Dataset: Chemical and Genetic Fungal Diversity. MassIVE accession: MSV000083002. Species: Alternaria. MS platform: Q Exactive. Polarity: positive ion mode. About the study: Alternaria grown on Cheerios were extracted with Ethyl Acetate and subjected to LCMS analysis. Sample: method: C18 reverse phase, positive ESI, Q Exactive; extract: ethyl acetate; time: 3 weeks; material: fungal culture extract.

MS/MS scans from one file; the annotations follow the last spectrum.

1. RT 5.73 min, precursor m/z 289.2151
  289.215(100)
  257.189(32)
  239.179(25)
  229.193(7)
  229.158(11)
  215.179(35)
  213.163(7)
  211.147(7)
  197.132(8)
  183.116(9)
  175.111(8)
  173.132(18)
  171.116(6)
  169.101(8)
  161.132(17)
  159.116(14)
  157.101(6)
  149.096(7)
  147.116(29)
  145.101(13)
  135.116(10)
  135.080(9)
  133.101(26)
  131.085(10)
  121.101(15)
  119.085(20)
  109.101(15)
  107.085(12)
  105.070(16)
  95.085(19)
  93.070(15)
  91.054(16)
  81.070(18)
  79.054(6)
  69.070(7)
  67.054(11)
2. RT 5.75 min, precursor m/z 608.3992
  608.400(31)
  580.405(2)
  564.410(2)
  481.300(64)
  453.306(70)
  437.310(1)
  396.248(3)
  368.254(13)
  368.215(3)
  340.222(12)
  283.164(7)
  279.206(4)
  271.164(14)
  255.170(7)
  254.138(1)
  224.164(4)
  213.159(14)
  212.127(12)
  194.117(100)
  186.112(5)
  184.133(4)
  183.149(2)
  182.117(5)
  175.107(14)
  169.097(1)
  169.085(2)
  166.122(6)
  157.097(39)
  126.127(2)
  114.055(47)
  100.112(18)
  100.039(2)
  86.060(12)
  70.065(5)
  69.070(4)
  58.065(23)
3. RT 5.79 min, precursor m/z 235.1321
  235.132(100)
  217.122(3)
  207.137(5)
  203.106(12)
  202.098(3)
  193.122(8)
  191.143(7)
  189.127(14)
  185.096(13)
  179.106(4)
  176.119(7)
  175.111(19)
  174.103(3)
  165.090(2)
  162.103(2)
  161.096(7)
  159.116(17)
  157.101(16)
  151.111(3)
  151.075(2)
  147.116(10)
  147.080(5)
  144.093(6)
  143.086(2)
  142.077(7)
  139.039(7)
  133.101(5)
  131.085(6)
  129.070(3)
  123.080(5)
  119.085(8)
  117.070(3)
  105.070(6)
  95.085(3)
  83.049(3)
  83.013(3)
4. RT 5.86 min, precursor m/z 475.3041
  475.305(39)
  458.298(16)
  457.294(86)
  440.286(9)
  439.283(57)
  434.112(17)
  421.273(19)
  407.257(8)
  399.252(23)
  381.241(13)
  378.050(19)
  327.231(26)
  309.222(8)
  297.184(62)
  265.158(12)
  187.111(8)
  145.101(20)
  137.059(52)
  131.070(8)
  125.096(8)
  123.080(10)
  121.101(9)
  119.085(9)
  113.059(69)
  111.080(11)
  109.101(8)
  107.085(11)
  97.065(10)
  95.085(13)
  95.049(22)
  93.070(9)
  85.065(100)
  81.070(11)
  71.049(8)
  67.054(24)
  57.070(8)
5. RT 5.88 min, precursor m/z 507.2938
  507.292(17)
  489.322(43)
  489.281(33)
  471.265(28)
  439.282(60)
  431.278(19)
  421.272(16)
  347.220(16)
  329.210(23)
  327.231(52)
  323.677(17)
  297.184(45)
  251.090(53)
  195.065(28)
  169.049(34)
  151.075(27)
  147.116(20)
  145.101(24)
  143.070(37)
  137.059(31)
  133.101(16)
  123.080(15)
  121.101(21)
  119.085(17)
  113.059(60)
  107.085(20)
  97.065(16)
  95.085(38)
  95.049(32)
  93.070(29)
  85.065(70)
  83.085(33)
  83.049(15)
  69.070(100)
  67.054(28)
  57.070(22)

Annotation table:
1 (289.2151): Ion formula C19H29O2+; adduct and structure open.
Peaks: 289.215 C19H29O2+ (precursor) | 257.189 C18H25O+ | 239.179 C18H23+ | 229.193 C17H25+ | 229.158 C16H21O+ | 215.179 C16H23+ | 213.163 C16H21+ | 211.147 C16H19+ | 175.111 C12H15O+ | 173.132 C13H17+ | 171.116 C13H15+ | 161.132 C12H17+ | 159.116 C12H15+ | 157.101 C12H13+ | 149.096 C10H13O+ | 147.116 C11H15+ | 145.101 C11H13+ | 135.116 C10H15+ | 135.080 C9H11O+ | 133.101 C10H13+ | 131.085 C10H11+ | 121.101 C9H13+ | 119.085 C9H11+ | 109.101 C8H13+ | 107.085 C8H11+ | 105.070 C8H9+ | 95.085 C7H11+ | 93.070 C7H9+ | 91.054 C7H7+ | 81.070 C6H9+ | 79.054 C6H7+ | 69.070 C5H9+ | 67.054 C5H7+
2 (608.3992): Ion formula C31H54N5O7+; adduct and structure open. Estimated probability 1.00.
Peaks: 608.400 C31H54N5O7+ (precursor) | 481.300 C24H41N4O6+ | 453.306 C23H41N4O5+ | 368.254 C19H34N3O4+ | 340.222 C17H30N3O4+ | 283.164 C14H23N2O4+ | 279.206 C16H27N2O2+ | 271.164 C13H23N2O4+ | 255.170 C13H23N2O3+ | 224.164 C13H22NO2+ | 213.159 C11H21N2O2+ | 212.127 C11H18NO3+ | 194.117 C11H16NO2+ | 186.112 C9H16NO3+ | 184.133 C10H18NO2+ | 182.117 C10H16NO2+ | 175.107 C7H15N2O3+ | 166.122 C10H16NO+ | 157.097 C7H13N2O2+ | 114.055 C5H8NO2+ | 100.112 C6H14N+ | 86.060 C4H8NO+ | 70.065 C4H8N+ | 58.065 C3H8N+
3 (235.1321): Ion formula C14H19O3+; adduct and structure open.
Peaks: 235.132 C14H19O3+ (precursor) | 217.122 C14H17O2+ | 207.137 C13H19O2+ | 203.106 C13H15O2+ | 202.098 C13H14O2+• | 193.122 C12H17O2+ | 191.143 C13H19O+ | 189.127 C13H17O+ | 185.096 C13H13O+ | 179.106 C11H15O2+ | 176.119 C12H16O+• | 175.111 C12H15O+ | 174.103 C12H14O+• | 165.090 C10H13O2+ | 162.103 C11H14O+• | 161.096 C11H13O+ | 159.116 C12H15+ | 157.101 C12H13+ | 151.111 C10H15O+ | 151.075 C9H11O2+ | 147.116 C11H15+ | 147.080 C10H11O+ | 144.093 C11H12+• | 143.086 C11H11+ | 142.077 C11H10+• | 139.039 C7H7O3+ | 133.101 C10H13+ | 131.085 C10H11+ | 129.070 C10H9+ | 123.080 C8H11O+ | 119.085 C9H11+ | 117.070 C9H9+ | 105.070 C8H9+ | 95.085 C7H11+ | 83.049 C5H7O+ | 83.013 C4H3O2+
4 (475.3041): Ion formula C28H43O6+; adduct and structure open.
Peaks: 475.305 C28H43O6+ (precursor) | 457.294 C28H41O5+ | 439.283 C28H39O4+ | 421.273 C28H37O3+ | 407.257 C27H35O3+ | 399.252 C25H35O4+ | 381.241 C25H33O3+ | 327.231 C22H31O2+ | 297.184 C20H25O2+ | 187.111 C13H15O+ | 145.101 C11H13+ | 137.059 C8H9O2+ | 131.070 C6H11O3+ | 125.096 C8H13O+ | 123.080 C8H11O+ | 121.101 C9H13+ | 119.085 C9H11+ | 113.059 C6H9O2+ | 111.080 C7H11O+ | 109.101 C8H13+ | 107.085 C8H11+ | 97.065 C6H9O+ | 95.085 C7H11+ | 95.049 C6H7O+ | 93.070 C7H9+ | 85.065 C5H9O+ | 81.070 C6H9+ | 71.049 C4H7O+ | 67.054 C5H7+ | 57.070 C4H9+
5 (507.2938): Best ion formula, uncertain: C28H43O8+. Estimated probability 0.81.
Peaks: 507.292 C28H43O8+ (precursor) | 431.278 C26H39O5+ | 347.220 C21H31O4+ | 329.210 C21H29O3+ | 327.231 C22H31O2+ | 297.184 C20H25O2+ | 251.090 C13H15O5+ | 195.065 C10H11O4+ | 169.049 C8H9O4+ | 151.075 C9H11O2+ | 147.116 C11H15+ | 145.101 C11H13+ | 143.070 C7H11O3+ | 137.059 C8H9O2+ | 133.101 C10H13+ | 123.080 C8H11O+ | 121.101 C9H13+ | 119.085 C9H11+ | 113.059 C6H9O2+ | 107.085 C8H11+ | 97.065 C6H9O+ | 95.085 C7H11+ | 95.049 C6H7O+ | 93.070 C7H9+ | 85.065 C5H9O+ | 83.085 C6H11+ | 83.049 C5H7O+ | 69.070 C5H9+ | 67.054 C5H7+ | 57.070 C4H9+
